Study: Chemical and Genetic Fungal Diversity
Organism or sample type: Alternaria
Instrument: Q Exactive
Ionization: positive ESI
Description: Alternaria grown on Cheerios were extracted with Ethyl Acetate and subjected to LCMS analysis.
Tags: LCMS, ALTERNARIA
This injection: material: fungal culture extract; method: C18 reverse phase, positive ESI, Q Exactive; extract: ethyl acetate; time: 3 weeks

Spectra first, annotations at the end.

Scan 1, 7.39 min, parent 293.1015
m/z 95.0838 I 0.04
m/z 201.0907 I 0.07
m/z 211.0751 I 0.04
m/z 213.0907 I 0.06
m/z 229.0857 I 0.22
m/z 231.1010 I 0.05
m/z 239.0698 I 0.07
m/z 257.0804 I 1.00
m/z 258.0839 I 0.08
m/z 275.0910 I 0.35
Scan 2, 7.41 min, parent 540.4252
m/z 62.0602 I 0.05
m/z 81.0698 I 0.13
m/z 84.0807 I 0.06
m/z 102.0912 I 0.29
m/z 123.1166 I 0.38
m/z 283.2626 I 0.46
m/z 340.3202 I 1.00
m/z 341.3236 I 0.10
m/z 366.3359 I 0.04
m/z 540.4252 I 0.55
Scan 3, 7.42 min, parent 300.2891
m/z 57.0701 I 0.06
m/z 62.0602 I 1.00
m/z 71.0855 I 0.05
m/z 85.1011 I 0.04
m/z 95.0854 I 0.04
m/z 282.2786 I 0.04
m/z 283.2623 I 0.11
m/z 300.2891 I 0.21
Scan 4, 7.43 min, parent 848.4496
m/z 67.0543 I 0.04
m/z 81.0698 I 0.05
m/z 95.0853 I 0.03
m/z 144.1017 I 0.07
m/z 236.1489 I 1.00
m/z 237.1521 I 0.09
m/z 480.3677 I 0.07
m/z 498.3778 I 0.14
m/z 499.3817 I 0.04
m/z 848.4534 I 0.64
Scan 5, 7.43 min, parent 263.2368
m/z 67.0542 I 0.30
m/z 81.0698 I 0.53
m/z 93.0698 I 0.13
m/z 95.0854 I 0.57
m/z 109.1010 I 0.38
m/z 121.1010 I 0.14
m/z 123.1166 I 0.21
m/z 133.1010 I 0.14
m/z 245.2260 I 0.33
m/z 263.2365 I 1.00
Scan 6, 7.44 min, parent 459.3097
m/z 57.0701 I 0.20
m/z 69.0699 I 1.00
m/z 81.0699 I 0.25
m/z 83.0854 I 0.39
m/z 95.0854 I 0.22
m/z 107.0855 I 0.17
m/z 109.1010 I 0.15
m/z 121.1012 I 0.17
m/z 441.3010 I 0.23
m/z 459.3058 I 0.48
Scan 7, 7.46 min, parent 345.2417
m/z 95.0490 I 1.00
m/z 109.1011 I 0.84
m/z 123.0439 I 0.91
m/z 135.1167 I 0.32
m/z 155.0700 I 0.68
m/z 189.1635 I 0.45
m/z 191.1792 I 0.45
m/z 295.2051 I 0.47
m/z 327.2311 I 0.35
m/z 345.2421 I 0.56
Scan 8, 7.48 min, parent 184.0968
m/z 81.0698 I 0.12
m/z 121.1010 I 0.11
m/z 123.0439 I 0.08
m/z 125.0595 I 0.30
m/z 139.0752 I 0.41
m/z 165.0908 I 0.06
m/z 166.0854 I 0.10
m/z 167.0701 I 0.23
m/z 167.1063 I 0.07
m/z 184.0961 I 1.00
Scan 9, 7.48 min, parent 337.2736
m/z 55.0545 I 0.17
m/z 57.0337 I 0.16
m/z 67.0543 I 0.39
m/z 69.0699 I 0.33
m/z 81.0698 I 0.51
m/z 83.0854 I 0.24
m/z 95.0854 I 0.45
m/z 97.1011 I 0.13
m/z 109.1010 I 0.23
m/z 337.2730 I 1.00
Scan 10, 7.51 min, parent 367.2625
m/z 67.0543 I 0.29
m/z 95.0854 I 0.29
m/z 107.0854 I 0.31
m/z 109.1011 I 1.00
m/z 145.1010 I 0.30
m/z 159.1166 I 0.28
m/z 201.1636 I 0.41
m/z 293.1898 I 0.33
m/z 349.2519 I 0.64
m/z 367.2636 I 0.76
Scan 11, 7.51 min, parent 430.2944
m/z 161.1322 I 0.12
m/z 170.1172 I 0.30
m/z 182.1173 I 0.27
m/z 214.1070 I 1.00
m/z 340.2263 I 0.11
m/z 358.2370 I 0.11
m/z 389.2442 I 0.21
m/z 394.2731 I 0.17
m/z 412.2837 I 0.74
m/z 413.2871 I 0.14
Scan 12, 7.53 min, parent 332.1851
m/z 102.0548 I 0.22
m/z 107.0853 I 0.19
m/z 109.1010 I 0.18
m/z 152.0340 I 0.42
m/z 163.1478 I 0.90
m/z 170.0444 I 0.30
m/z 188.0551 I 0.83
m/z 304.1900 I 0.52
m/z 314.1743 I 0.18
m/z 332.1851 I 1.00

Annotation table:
1 (293.1015): [M+H]+, C15H16O6, c12c(O)cc(OC)cc1C1=CC(O)C(O)CC1(C)OC2=O, Altenuene [level 2]. (Organoheterocyclic compounds / Benzopyrans)
2 (540.4252): The ion is C31H58NO6+. Likely class: Fatty Acyls.
3 (300.2891): Neutral losses: H3N (ammonia) to 283.2623. [M+H]+ of Palmitoylethanolamide (C18H37NO2); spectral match. CCCCCCCCCCCCCCCC(=O)NCCO Lipid shorthand: NAE 16:0. The spectrum does not place double bonds or branches. Class: Carboximidic acids and derivatives.
4 (848.4496): No confident match or formula.
5 (263.2368): The ion is C18H31O+. Likely class: Fatty Acyls.
6 (459.3097): Main product ions: 95.0854 C7H11+, 83.0854 C6H11+, 81.0699 C6H9+, 69.0699 C5H9+. The ion is C28H43O5+.
7 (345.2417): The ion is C22H33O3+. Likely class: Prenol lipids.
8 (184.0968): Fragments: 167.0701 C9H11O3+, 166.0854 C9H12NO2+, 139.0752 C8H11O2+, 125.0595 C7H9O2+, 123.0439 C7H7O2+, 81.0698 C6H9+. The ion is C9H14NO3+.
9 (337.2736): The ion is C21H37O3+.
10 (367.2625): The ion is C25H35O2+. Likely class: Prenol lipids.
11 (430.2944): C26H39NO4, [M+H]+, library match (level 2). SMILES CCC(C)c1c(O)c(C(=O)C2C3C(C)CC(C)CC3C=CC2C2(C)OC2C)c(O)n1C
12 (332.1851): Fragment formulas: 304.1900 C18H26NO3+, 170.0444 C7H8NO4+, 163.1478 C12H19+, 152.0340 C7H6NO3+, 107.0853 C8H11+, 102.0548 C4H8NO2+. The ion is C19H26NO4+.
